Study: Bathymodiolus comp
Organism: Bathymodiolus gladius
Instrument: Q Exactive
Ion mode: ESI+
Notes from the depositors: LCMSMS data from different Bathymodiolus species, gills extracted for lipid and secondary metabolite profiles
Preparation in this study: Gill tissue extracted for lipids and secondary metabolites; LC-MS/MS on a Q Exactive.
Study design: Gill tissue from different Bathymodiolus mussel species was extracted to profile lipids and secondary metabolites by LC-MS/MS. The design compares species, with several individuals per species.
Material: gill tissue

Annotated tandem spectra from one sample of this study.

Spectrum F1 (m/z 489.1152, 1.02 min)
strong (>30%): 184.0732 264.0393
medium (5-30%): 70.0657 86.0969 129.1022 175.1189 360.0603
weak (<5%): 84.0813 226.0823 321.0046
Tentative: Citicoline (C14H26N4O11P2, [M+H]+), C[N+](C)(C)CCOP(=O)([O-])OP(=O)(O)OCC1OC(n2ccc(N)nc2=O)C(O)C1O, or a close isomer. Belongs to Nucleosides, nucleotides, and analogues > Pyrimidine nucleotides.
Annotated peaks: 86.0969 C5H12N+; 184.0732 C5H15NO4P+; 226.0823 C9H12N3O4+; 264.0393 C7H11N3O6P+; 360.0603 C12H15N3O8P+

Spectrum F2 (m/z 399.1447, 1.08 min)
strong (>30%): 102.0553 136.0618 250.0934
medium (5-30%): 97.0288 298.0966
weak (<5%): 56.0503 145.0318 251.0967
[M+H]+ of S-adenosyl-L-methionine (C15H22N6O5S); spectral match. C[S+](CCC(N)C(=O)[O-])CC1OC(n2cnc3c(N)ncnc32)C(O)C1O. Class: 5-deoxyribonucleosides.
Annotated peaks: 56.0503 C3H6N+; 97.0288 C5H5O2+; 102.0553 C4H8NO2+; 145.0318 C6H9O2S+; 250.0934 C10H12N5O3+ (*CC1OC(n2cnc3c(N)ncnc32)C(O)C1O); 298.0966 C11H16N5O3S+

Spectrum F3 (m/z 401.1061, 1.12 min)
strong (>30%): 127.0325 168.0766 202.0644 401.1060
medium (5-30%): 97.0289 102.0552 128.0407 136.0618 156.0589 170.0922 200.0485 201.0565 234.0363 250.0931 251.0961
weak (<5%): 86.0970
Ion C14H21N6O4S2+, likely [M+H]+ of C14H20N6O4S2; structure open.
Candidates for C14H20N6O4S2 [M+H]+, with the chance of each: ovothiol A disulfide, Cn1cnc(SSc2ncn(C)c2CC(N)C(=O)O)c1CC(N)C(=O)O, p=0.44; Cn1cnc(CC(N)C(=O)O)c1SSc1c(CC(N)C(=O)O)ncn1C, p=0.14; not listed, p=0.42
Annotated peaks: 86.0970 C5H12N+; 97.0289 C5H5O2+; 102.0552 C4H8NO2+; 127.0325 C5H7N2S+; 136.0618 C5H6N5+; 156.0589 C6H10N3S+; 168.0766 C7H10N3O2+; 170.0922 C7H12N3O2+; 200.0485 C7H10N3O2S+; 202.0644 C7H12N3O2S+; 234.0363 C7H12N3O2S2+; 251.0961 C11H15N4OS+; 401.1060 precursor

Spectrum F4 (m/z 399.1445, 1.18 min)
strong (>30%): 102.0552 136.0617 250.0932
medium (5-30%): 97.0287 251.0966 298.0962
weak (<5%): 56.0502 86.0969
C15H22N6O5S, seen as [M+H]+. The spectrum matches S-adenosyl-L-methionine, C[S+](CCC(N)C(=O)[O-])CC1OC(n2cnc3c(N)ncnc32)C(O)C1O (MSI level 2).
Annotated peaks: 56.0502 C3H6N+; 97.0287 C5H5O2+; 102.0552 C4H8NO2+; 250.0932 C10H12N5O3+ (*CC1OC(n2cnc3c(N)ncnc32)C(O)C1O)

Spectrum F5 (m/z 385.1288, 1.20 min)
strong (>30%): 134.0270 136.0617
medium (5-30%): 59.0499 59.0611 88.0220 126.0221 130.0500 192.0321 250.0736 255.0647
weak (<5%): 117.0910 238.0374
Formula C14H20N6O5S, ion [M+H]+. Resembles S-adenosylhomocysteine (Nc1ncnc2c1ncn2C1OC(CSCCC(N)C(=O)O)C(O)C1O) but not peak for peak; possibly an isomer.
Annotated peaks: 88.0220 C3H6NS+; 134.0270 C4H8NO2S+

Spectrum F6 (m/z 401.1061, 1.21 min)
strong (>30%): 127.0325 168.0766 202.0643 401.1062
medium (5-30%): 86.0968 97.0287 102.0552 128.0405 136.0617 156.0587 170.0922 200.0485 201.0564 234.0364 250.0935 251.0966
Ion C14H21N6O4S2+, likely [M+H]+ of C14H20N6O4S2; structure open. Likely class: Carboxylic acids and derivatives.
Candidates for C14H20N6O4S2 [M+H]+, with the chance of each: ovothiol A disulfide, Cn1cnc(SSc2ncn(C)c2CC(N)C(=O)O)c1CC(N)C(=O)O, p=0.44; Cn1cnc(CC(N)C(=O)O)c1SSc1c(CC(N)C(=O)O)ncn1C, p=0.14; not listed, p=0.42
Annotated peaks: 86.0968 C5H12N+; 97.0287 C5H5O2+; 102.0552 C4H8NO2+; 127.0325 C5H7N2S+; 156.0587 C6H10N3S+; 168.0766 C7H10N3O2+; 170.0922 C7H12N3O2+; 200.0485 C7H10N3O2S+; 202.0643 C7H12N3O2S+; 234.0364 C7H12N3O2S2+; 251.0966 C11H15N4OS+; 401.1062 precursor

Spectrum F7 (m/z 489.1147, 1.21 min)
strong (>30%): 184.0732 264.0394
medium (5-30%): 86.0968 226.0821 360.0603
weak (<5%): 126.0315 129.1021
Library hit: Citicoline; C14H26N4O11P2; [M+H]+; C[N+](C)(C)CCOP(=O)([O-])OP(=O)(O)OCC1OC(n2ccc(N)nc2=O)C(O)C1O.
Annotated peaks: 86.0968 C5H12N+; 184.0732 C5H15NO4P+ phosphocholine head group; 226.0821 C9H12N3O4+ (*CC1OC(n2ccc(N)nc2=O)C(O)C1O); 360.0603 C12H15N3O8P+

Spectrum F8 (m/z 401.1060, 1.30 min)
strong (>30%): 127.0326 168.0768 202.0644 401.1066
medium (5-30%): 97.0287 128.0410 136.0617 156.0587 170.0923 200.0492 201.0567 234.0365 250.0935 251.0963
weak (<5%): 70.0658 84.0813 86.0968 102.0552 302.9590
Ion C14H21N6O4S2+, likely [M+H]+ of C14H20N6O4S2; structure open.
Candidates for C14H20N6O4S2 [M+H]+, with the chance of each: ovothiol A disulfide, Cn1cnc(SSc2ncn(C)c2CC(N)C(=O)O)c1CC(N)C(=O)O, p=0.44; Cn1cnc(CC(N)C(=O)O)c1SSc1c(CC(N)C(=O)O)ncn1C, p=0.14; not listed, p=0.42
Annotated peaks: 70.0658 C4H8N+; 84.0813 C5H10N+; 86.0968 C5H12N+; 97.0287 C5H5O2+; 102.0552 C4H8NO2+; 127.0326 C5H7N2S+; 156.0587 C6H10N3S+; 168.0768 C7H10N3O2+; 170.0923 C7H12N3O2+; 200.0492 C7H10N3O2S+; 202.0644 C7H12N3O2S+; 234.0365 C7H12N3O2S2+; 251.0963 C11H15N4OS+; 401.1066 precursor

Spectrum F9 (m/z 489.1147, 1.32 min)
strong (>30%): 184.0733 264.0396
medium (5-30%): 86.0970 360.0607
Neutral formula C14H26N4O11P2 ([M+H]+); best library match Citicoline, SMILES C[N+](C)(C)CCOP(=O)([O-])OP(=O)(O)OCC1OC(n2ccc(N)nc2=O)C(O)C1O.
Annotated peaks: 86.0970 C5H12N+; 184.0733 C5H15NO4P+ phosphocholine head group

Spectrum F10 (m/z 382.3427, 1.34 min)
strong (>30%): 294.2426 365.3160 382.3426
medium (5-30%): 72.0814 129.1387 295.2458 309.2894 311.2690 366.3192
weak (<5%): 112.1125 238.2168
Ion C22H44N3O2+, likely [M+H]+ of C22H43N3O2; structure open.
Annotated peaks: 72.0814 C4H10N+; 112.1125 C7H14N+; 129.1387 C7H17N2+; 238.2168 C15H28NO+; 294.2426 C18H32NO2+; 311.2690 C18H35N2O2+; 365.3160 C22H41N2O2+; 382.3426 precursor

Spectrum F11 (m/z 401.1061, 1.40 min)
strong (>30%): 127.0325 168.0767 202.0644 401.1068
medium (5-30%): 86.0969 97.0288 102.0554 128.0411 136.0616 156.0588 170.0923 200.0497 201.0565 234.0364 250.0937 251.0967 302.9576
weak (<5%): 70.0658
Ion C14H21N6O4S2+, likely [M+H]+ of C14H20N6O4S2; structure open. Likely class: Carboxylic acids and derivatives.
Candidates for C14H20N6O4S2 [M+H]+, with the chance of each: ovothiol A disulfide, Cn1cnc(SSc2ncn(C)c2CC(N)C(=O)O)c1CC(N)C(=O)O, p=0.44; Cn1cnc(CC(N)C(=O)O)c1SSc1c(CC(N)C(=O)O)ncn1C, p=0.14; not listed, p=0.42
Annotated peaks: 70.0658 C4H8N+; 86.0969 C5H12N+; 97.0288 C5H5O2+; 102.0554 C4H8NO2+; 127.0325 C5H7N2S+; 156.0588 C6H10N3S+; 168.0767 C7H10N3O2+; 170.0923 C7H12N3O2+; 200.0497 C7H10N3O2S+; 202.0644 C7H12N3O2S+; 234.0364 C7H12N3O2S2+; 251.0967 C11H15N4OS+; 401.1068 precursor

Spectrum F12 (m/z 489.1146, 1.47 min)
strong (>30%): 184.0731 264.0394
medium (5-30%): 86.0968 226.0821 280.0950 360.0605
Level 2: Citicoline | C14H26N4O11P2 | [M+H]+ | C[N+](C)(C)CCOP(=O)([O-])OP(=O)(O)OCC1OC(n2ccc(N)nc2=O)C(O)C1O.
Annotated peaks: 86.0968 C5H12N+; 226.0821 C9H12N3O4+ (*CC1OC(n2ccc(N)nc2=O)C(O)C1O); 280.0950 C10H19NO6P+
